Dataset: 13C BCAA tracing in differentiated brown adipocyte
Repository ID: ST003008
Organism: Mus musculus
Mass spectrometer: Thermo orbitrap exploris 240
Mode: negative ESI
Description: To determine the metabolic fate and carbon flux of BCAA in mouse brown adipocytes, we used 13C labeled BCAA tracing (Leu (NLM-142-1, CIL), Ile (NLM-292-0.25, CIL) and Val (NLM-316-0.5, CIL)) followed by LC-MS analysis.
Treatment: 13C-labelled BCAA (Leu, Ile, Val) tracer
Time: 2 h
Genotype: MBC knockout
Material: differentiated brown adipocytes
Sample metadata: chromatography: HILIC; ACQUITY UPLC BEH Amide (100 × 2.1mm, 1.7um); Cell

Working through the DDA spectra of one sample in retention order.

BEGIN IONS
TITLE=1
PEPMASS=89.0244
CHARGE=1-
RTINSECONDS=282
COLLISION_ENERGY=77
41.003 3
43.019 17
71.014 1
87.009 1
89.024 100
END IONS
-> Ion formula C3H5O3-; adduct and structure open.

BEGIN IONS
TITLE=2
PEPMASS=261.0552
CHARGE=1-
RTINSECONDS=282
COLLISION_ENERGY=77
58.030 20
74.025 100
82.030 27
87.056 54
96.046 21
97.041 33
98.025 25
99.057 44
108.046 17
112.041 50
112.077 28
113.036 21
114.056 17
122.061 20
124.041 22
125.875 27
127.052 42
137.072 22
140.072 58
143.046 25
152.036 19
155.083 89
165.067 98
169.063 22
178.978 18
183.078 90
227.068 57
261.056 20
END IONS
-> Ion formula C9H13N2O5S-; adduct and structure open.

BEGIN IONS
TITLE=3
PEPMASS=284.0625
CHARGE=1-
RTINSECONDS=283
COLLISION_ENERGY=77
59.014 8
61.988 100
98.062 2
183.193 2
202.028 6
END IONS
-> Tentative composition C8H14NO10-.

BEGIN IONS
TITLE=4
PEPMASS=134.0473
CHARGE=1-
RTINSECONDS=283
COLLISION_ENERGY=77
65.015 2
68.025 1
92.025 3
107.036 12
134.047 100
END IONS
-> [M-H]- of C5H5N5: Adenine, Nc1nc[nH]c2ncnc1-2.
Chance of each structure for C5H5N5 [M-H]-: Adenine, Nc1nc[nH]c2ncnc1-2 0.95 | other 0.05

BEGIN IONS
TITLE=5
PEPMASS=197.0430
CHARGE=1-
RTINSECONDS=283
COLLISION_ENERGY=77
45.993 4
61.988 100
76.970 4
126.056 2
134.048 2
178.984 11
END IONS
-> Unassigned.

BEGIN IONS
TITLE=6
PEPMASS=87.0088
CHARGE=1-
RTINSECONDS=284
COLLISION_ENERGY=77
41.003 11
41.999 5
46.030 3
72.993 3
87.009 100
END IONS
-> Ion formula C3H3O3-; adduct and structure open.

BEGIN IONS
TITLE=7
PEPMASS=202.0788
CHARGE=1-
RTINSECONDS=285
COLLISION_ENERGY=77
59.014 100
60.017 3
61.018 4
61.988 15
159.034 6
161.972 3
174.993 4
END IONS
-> Unassigned.

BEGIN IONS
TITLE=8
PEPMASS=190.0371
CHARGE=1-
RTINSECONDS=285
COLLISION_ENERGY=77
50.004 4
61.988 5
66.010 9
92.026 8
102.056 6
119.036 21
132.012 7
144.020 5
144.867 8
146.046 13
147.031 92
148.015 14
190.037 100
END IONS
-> Ion formula C7H4N5O2-; adduct and structure open.

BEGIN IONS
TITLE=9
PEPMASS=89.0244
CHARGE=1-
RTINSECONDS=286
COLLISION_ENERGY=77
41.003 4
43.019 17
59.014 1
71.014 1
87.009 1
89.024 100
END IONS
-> Ion formula C3H5O3-; adduct and structure open.

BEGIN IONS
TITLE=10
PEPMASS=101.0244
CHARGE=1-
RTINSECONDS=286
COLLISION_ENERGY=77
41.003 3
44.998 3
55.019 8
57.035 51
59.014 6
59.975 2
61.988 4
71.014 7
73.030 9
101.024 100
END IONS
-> Ion formula C4H5O3-; adduct and structure open.

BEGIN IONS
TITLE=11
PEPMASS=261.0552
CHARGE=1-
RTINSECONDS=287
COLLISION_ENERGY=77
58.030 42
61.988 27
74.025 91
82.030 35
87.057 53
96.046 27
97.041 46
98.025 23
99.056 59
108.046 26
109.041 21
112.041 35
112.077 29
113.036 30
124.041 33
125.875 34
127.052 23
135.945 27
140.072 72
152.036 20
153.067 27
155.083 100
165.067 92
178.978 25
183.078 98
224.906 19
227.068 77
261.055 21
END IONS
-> Ion formula C9H13N2O5S-; adduct and structure open.

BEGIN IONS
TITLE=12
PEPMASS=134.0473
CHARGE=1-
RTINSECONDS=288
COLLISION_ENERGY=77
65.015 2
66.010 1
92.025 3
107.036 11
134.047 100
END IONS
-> [M-H]- of C5H5N5: Adenine, Nc1nc[nH]c2ncnc1-2.
Chance of each structure for C5H5N5 [M-H]-: Adenine, Nc1nc[nH]c2ncnc1-2 0.95 | other 0.05

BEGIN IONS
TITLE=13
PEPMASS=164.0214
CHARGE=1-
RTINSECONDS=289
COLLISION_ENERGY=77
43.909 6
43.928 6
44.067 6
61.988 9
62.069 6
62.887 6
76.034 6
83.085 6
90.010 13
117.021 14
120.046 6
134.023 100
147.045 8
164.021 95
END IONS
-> Not annotated.

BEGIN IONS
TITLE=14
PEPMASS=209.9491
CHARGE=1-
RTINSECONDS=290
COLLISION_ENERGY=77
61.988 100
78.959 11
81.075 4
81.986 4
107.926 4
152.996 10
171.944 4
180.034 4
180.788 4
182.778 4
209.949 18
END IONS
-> No annotation.

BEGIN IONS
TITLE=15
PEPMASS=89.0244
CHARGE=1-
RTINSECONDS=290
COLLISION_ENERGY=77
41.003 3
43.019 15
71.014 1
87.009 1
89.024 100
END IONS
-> Ion formula C3H5O3-; adduct and structure open.

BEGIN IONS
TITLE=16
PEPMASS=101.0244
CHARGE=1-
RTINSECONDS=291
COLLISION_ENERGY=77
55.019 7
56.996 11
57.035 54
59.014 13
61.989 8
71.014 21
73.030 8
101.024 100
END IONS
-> Main product ions: 73.030 C3H5O2-, 71.014 C3H3O2-, 59.014 C2H3O2-, 57.035 C3H5O-, 55.019 C3H3O-. Ion formula C4H5O3-; adduct and structure open.

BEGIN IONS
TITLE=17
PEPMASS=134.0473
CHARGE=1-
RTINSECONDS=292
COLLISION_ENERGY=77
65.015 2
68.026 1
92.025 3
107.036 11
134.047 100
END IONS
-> Peaks explained: 107.036 C4H3N4-, 92.025 C4H2N3-. [M-H]- of C5H5N5: Adenine, Nc1nc[nH]c2ncnc1-2.
Chance of each structure for C5H5N5 [M-H]-: Adenine, Nc1nc[nH]c2ncnc1-2 0.95 | other 0.05

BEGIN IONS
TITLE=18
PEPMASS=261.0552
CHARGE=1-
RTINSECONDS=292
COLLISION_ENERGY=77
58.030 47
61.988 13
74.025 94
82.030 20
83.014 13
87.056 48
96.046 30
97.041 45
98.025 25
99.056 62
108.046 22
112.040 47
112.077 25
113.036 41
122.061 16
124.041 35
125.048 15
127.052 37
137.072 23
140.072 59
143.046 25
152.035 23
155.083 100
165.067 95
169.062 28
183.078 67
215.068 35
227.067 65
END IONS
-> Ion formula C9H13N2O5S-; adduct and structure open. Likely class: Carboxylic acids and derivatives.

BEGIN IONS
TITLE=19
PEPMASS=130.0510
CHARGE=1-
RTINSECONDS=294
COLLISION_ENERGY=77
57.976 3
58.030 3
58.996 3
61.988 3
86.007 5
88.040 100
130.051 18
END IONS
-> Ion formula C5H8NO3-; adduct and structure open. May be an in-source fragment.

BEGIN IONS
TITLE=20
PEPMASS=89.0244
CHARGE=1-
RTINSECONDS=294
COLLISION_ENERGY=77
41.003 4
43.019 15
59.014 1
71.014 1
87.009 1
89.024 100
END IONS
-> Ion formula C3H5O3-; adduct and structure open.

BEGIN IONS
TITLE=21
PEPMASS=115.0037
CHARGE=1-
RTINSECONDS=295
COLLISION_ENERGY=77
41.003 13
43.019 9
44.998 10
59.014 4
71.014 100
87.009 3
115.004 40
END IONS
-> Ion formula C4H3O4-; adduct and structure open.

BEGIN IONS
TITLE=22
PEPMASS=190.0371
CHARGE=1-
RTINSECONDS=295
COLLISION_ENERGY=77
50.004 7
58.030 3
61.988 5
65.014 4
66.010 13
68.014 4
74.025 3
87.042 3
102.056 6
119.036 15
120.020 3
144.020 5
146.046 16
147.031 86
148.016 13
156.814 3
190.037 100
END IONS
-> Ion formula C7H4N5O2-; adduct and structure open.
